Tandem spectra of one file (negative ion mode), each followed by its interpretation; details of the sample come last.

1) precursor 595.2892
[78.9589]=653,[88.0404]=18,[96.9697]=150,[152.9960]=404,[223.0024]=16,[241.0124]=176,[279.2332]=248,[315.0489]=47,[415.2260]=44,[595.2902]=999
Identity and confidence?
[M-H]- of LPI 18:2, C27H49O12P (rule-based lipid annotation).
Fragment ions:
- 595.2902 C27H48O12P- (precursor)
- 415.2260 C21H36O6P- loss of C6H12O6
- 315.0489 C9H16O10P-
- 279.2332 C18H31O2-
- 241.0124 C6H10O8P-
- 152.9960 C3H6O5P-
- 96.9697 H2O4P-
- 78.9589 O3P-

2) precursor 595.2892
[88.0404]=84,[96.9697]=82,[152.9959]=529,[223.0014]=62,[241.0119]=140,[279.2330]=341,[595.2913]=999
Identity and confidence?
[M-H]- of LPI 18:2, C27H49O12P (rule-based lipid annotation).
Fragment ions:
- 595.2913 C27H48O12P- (precursor)
- 279.2330 C18H31O2-
- 241.0119 C6H10O8P-
- 223.0014 C6H8O7P-
- 152.9959 C3H6O5P-
- 96.9697 H2O4P-

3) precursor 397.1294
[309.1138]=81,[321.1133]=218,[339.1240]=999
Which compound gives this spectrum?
C22H21O7-; most likely C22H22O7 as [M-H]-. No structure assigned. (p = 0.97).
Fragment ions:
- 339.1240 C20H19O5- loss of C2H2O2
- 321.1133 C20H17O4- loss of C2H4O3
- 309.1138 C19H17O4- loss of C3H4O3

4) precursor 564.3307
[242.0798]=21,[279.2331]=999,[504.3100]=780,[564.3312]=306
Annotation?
C27H51NO9P-; most likely C26H50NO7P as [M+HCOO]-. No structure assigned. Likely class: Glycerophospholipids. (p = 1.00).
Fragment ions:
- 564.3312 C27H51NO9P- (precursor)
- 504.3100 C25H47NO7P- loss of C2H4O2
- 279.2331 C18H31O2-

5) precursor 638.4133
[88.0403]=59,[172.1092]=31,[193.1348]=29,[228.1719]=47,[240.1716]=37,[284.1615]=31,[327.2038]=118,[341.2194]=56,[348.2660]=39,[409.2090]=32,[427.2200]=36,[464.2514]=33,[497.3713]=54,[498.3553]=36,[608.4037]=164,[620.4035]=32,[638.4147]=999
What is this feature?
The ion is C32H56N5O8-. Likely class: Peptidomimetics. (p = 0.99).
Fragment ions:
- 638.4147 C32H56N5O8- (precursor)
- 620.4035 C32H54N5O7- loss of H2O
- 608.4037 C31H54N5O7- loss of CH2O
- 498.3553 C26H48N3O6- loss of C6H8N2O2
- 497.3713 C26H49N4O5- loss of C6H7NO3
- 464.2514 C22H34N5O6- loss of C10H22O2
- 427.2200 C19H31N4O7-
- 409.2090 C19H29N4O6-
- 348.2660 C20H34N3O2-
- 341.2194 C16H29N4O4-
- 327.2038 C15H27N4O4-
- 284.1615 C13H22N3O4-
- 240.1716 C12H22N3O2-
- 228.1719 C11H22N3O2-
- 193.1348 C11H17N2O-
- 172.1092 C7H14N3O2-
- 88.0403 C3H6NO2-

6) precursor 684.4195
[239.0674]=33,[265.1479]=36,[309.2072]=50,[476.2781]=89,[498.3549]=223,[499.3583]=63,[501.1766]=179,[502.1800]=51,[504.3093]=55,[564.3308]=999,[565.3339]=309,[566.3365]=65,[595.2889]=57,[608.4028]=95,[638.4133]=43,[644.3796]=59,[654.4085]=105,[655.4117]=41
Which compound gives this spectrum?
C33H58N5O10-; most likely C32H57N5O8 as [M+HCOO]-. No structure assigned. This ion alone may not settle the call. (p = 0.92).
Fragment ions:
- 654.4085 C32H56N5O9- loss of CH2O
- 638.4133 C32H56N5O8- loss of CH2O2
- 608.4028 C31H54N5O7- loss of C2H4O3
- 498.3549 C26H48N3O6- loss of C7H10N2O4
- 309.2072 C18H29O4-

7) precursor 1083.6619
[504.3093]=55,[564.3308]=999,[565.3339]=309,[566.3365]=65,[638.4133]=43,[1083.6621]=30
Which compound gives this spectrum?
Not annotated.

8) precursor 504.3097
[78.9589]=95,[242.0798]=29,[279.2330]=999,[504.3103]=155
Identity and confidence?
C25H47NO7P-; most likely C25H48NO7P as [M-H]-. No structure assigned. Likely class: Glycerophospholipids. (p = 0.99).
Ranked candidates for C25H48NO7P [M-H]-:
- CCCCCC=CCC=CCCCCCCCC(=O)OCC(O)COP(=O)(O)OCCN(C)C (in silico) (13%)
- CCCCCC=CCC=CCCCCCCCC(=O)OC(CO)COP(=O)(O)OCCN(C)C (13%)
- other (74%)
Fragment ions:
- 504.3103 C25H47NO7P- (precursor)
- 279.2330 C18H31O2-
- 78.9589 O3P-

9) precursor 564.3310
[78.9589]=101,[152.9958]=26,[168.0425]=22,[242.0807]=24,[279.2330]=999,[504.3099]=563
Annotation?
[M+HCOO]- of LPC 18:2, C26H50NO7P (rule-based lipid annotation). Possibly an in-source product of scan 7.
Fragment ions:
- 504.3099 C25H47NO7P- loss of C2H4O2
- 279.2330 C18H31O2-
- 78.9589 O3P-

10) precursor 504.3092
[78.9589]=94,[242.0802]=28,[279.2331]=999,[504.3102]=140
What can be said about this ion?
C25H47NO7P-; most likely C25H48NO7P as [M-H]-. No structure assigned. Likely class: Glycerophospholipids. (p = 0.99).
Ranked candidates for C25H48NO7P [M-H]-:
- CCCCCC=CCC=CCCCCCCCC(=O)OCC(O)COP(=O)(O)OCCN(C)C (in silico) (13%)
- CCCCCC=CCC=CCCCCCCCC(=O)OC(CO)COP(=O)(O)OCCN(C)C (13%)
- other (74%)
Fragment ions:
- 504.3102 C25H47NO7P- (precursor)
- 279.2331 C18H31O2-
- 78.9589 O3P-

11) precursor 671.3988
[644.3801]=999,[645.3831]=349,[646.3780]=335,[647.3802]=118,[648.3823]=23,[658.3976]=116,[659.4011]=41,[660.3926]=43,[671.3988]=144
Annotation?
No confident match or formula.

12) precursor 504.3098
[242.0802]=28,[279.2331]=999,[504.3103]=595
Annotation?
C25H47NO7P-; most likely C25H48NO7P as [M-H]-. No structure assigned. Likely class: Glycerophospholipids. (p = 0.99).
Ranked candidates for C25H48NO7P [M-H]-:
- CCCCCC=CCC=CCCCCCCCC(=O)OCC(O)COP(=O)(O)OCCN(C)C (in silico) (13%)
- CCCCCC=CCC=CCCCCCCCC(=O)OC(CO)COP(=O)(O)OCCN(C)C (13%)
- other (74%)
Fragment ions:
- 504.3103 C25H47NO7P- (precursor)
- 279.2331 C18H31O2-

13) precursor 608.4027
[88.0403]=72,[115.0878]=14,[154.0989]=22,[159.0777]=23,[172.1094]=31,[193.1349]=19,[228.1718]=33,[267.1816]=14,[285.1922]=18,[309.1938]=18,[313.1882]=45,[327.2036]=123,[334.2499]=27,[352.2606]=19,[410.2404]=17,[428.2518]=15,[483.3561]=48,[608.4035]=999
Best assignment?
The ion is C31H54N5O7-. (p = 0.99).
Fragment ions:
- 608.4035 C31H54N5O7- (precursor)
- 483.3561 C25H47N4O5- loss of C6H7NO2
- 428.2518 C19H34N5O6- loss of C12H20O
- 410.2404 C19H32N5O5- loss of C12H22O2
- 352.2606 C19H34N3O3-
- 334.2499 C19H32N3O2-
- 327.2036 C15H27N4O4-
- 313.1882 C14H25N4O4-
- 309.1938 C15H25N4O3-
- 267.1816 C12H27O6-
- 228.1718 C11H22N3O2-
- 193.1349 C11H17N2O-
- 172.1094 C7H14N3O2-
- 159.0777 C6H11N2O3-
- 154.0989 C7H12N3O-
- 115.0878 C5H11N2O-
- 88.0403 C3H6NO2-

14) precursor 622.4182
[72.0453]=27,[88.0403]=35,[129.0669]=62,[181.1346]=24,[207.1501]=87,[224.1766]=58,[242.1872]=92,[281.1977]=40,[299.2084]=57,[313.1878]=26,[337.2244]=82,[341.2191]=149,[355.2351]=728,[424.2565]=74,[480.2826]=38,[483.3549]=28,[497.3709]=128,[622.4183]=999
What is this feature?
C32H56N5O7-; most likely C32H57N5O7 as [M-H]-. No structure assigned. (p = 0.96).
Fragment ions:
- 622.4183 C32H56N5O7- (precursor)
- 497.3709 C26H49N4O5- loss of C6H7NO2
- 480.2826 C23H38N5O6- loss of C9H18O
- 424.2565 C20H34N5O5- loss of C12H22O2
- 355.2351 C17H31N4O4-
- 341.2191 C16H29N4O4-
- 299.2084 C14H27N4O3-
- 242.1872 C12H24N3O2-
- 224.1766 C12H22N3O-
- 207.1501 C12H19N2O-
- 129.0669 C5H9N2O2-
- 88.0403 C3H6NO2-

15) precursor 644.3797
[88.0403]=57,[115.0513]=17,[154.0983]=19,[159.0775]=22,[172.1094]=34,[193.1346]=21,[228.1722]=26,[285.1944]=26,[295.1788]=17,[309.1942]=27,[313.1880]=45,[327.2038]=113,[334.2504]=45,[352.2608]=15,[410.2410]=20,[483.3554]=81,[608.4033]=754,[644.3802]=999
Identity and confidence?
C31H55ClN5O7-; most likely C31H55N5O7 as [M+Cl]-. No structure assigned. Likely class: Peptidomimetics. (p = 0.94).
Fragment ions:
- 644.3802 C31H55ClN5O7- (precursor)
- 608.4033 C31H54N5O7- loss of HCl
- 483.3554 C25H47N4O5- loss of C6H8ClNO2
- 334.2504 C19H32N3O2-
- 327.2038 C15H27N4O4-
- 313.1880 C14H25N4O4-
- 172.1094 C7H14N3O2-
- 88.0403 C3H6NO2-

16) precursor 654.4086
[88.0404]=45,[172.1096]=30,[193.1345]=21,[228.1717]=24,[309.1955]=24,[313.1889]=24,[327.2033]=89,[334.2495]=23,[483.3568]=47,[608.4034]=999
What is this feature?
The ion is C32H56N5O9-. Likely class: Peptidomimetics. (p = 1.00).
Fragment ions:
- 608.4034 C31H54N5O7- loss of CH2O2
- 88.0404 C3H6NO2-

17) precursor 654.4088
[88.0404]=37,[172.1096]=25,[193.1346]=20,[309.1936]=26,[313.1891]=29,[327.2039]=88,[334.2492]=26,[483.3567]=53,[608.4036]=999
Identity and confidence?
The ion is C32H56N5O9-. (p = 1.00).
Fragment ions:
- 608.4036 C31H54N5O7- loss of CH2O2
- 327.2039 C15H27N4O4-

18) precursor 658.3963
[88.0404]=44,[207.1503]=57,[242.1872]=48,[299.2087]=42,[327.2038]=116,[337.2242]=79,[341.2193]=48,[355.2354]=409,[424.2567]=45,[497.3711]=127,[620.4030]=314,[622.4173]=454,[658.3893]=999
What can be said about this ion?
Not annotated.

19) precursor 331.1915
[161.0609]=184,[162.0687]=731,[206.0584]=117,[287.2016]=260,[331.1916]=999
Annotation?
C20H27O4-; most likely C20H28O4 as [M-H]-. No structure assigned. (p = 0.99).
Ranked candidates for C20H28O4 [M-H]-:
- CC(C)=CCCC(C)C1CCC(C)c2c1cc(C(=O)O)c(O)c2O (23%)
- Carnosic acid, CC(C)c1cc2c(c(O)c1O)C1(C(=O)O)CCCC(C)(C)C1CC2 (6%)
- CC(=CCCC(C)C1CCC(C)C2=C1C(=O)C(C)CC2=O)C(=O)O (4%)
- C=C(C)C(O)CCC(C)C1CCC(C)c2c(O)cc(C(=O)O)cc21 (3%)
- other (64%)
Fragment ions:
- 331.1916 C20H27O4- (precursor)
- 287.2016 C19H27O2- loss of CO2
- 206.0584 C11H10O4-•
- 162.0687 C10H10O2-•
- 161.0609 C10H9O2- loss of C10H18O2

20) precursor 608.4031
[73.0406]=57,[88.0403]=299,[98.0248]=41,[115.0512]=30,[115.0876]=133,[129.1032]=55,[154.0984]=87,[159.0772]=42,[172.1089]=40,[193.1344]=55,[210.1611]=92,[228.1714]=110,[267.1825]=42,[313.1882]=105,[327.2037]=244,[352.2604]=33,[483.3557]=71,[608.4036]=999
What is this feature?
C31H54N5O7-; most likely C31H55N5O7 as [M-H]-. No structure assigned. Likely class: Peptidomimetics. (p = 0.97).
Ranked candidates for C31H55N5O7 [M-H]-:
- CCCCCCCCCC1CC(O)=NCC(O)=NC(C(C)C)C(O)=NC(CC(C)C)C(O)=NC(C)C(O)=NC(C)C(=O)O1 (6%)
- CCCCCCCC(C)C1CC(=O)NCC(=O)NC(C(C)C)C(=O)NC(CC(C)C)C(=O)NC(C)C(=O)NC(C)C(=O)O1 (in silico) (4%)
- other (90%)
Fragment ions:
- 608.4036 C31H54N5O7- (precursor)
- 483.3557 C25H47N4O5- loss of C6H7NO2
- 352.2604 C19H34N3O3-
- 327.2037 C15H27N4O4-
- 313.1882 C14H25N4O4-
- 267.1825 C13H23N4O2-
- 228.1714 C11H22N3O2-
- 210.1611 C11H20N3O-
- 193.1344 C11H17N2O-
- 172.1089 C7H14N3O2-
- 159.0772 C6H11N2O3-
- 154.0984 C7H12N3O-
- 129.1032 C6H13N2O-
- 115.0876 C5H11N2O-
- 115.0512 C4H7N2O2-
- 98.0248 C4H4NO2-
- 88.0403 C3H6NO2-
- 73.0406 C2H5N2O-
